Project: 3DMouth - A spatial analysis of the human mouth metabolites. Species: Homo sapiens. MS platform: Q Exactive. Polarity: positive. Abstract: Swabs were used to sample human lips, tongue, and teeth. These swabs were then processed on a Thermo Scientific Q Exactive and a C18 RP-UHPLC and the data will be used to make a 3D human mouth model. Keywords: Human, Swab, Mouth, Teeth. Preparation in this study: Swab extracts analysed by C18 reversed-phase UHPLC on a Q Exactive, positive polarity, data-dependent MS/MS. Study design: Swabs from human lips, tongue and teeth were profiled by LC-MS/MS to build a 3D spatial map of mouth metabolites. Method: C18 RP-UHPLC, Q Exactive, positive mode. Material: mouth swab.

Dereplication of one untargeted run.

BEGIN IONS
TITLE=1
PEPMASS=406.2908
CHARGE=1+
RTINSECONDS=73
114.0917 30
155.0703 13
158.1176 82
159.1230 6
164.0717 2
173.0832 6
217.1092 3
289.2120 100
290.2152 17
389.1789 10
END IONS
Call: No confident match or formula.

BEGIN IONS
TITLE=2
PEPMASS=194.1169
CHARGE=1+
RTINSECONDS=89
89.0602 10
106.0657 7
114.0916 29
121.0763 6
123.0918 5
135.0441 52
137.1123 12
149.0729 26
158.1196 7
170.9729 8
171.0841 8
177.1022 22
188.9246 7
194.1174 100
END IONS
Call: Composition C11H16NO2+; not identified further. Estimated probability 0.98.
Annotated peaks: 106.0657 C7H8N+ (loss of C4H8O2); 114.0916 C6H12NO+ (loss of C5H4O); 135.0441 C8H7O2+ (loss of C3H9N); 194.1174 precursor

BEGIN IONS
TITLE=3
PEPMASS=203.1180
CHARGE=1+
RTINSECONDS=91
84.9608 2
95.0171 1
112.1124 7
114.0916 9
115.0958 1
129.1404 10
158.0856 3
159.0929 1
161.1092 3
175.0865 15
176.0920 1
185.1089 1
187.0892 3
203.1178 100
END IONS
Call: Composition C12H15N2O+; not identified further. Estimated probability 0.97.
Annotated peaks: 114.0916 C6H12NO+ (loss of C6H3N); 159.0929 C10H11N2+ (loss of C2H4O); 161.1092 C10H13N2+ (loss of C2H2O); 175.0865 C10H11N2O+ (loss of C2H4); 185.1089 C12H13N2+ (loss of H2O); 187.0892 C11H11N2O+ (loss of CH4); 203.1178 precursor

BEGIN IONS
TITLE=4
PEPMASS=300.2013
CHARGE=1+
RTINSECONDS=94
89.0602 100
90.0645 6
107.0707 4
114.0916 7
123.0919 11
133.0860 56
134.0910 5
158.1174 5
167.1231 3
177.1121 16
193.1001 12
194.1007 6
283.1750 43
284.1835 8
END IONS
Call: C12H26O7, seen as [M+NH4]+; assigned to Hexaethylene glycol, OCCOCCOCCOCCOCCOCCO. Class: Organooxygen compounds. Estimated probability 0.91.
Annotated peaks: 89.0602 C4H9O2+ from *CCOCCO; 107.0707 C4H11O3+ from *OCCOCCO; 133.0860 C6H13O3+ from *CCOCCOCCO; 158.1174 C8H16NO2+; 283.1750 C12H27O7+ (loss of NH3)
Chance of each structure for C12H26O7 [M+NH4]+: 0.91 Hexaethylene glycol, OCCOCCOCCOCCOCCOCCO; 0.09 something else

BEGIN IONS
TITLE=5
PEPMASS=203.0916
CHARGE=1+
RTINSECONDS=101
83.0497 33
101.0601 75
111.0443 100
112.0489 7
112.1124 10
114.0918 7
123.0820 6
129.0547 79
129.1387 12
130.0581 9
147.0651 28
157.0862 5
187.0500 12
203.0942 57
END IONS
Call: Likely formula C9H14O5 ([M+H]+, ion C9H15O5+). Estimated probability 0.71.
Annotated peaks: 83.0497 C5H7O+; 101.0601 C5H9O2+; 111.0443 C6H7O2+ (loss of C3H8O3); 123.0820 C8H11O+ (loss of CH4O4); 129.0547 C6H9O3+ (loss of C3H6O2); 147.0651 C6H11O4+ (loss of C3H4O); 157.0862 C8H13O3+ (loss of CH2O2); 203.0942 precursor
Chance of each structure: 0.09 6-(2,3-dihydroxypropoxy)-6-oxohexanoic acid, O=C(O)CCCCC(=O)OCC(O)CO as [M+H-H2O]+; 0.03 6-(oxiran-2-ylmethoxy)-6-oxohexanoic acid, O=C(O)CCCCC(=O)OCC1CO1 as [M+H]+; 0.03 O=C1CCCCC(=O)OCC(O)CO1 as [M+H]+ (in silico); 0.85 something else
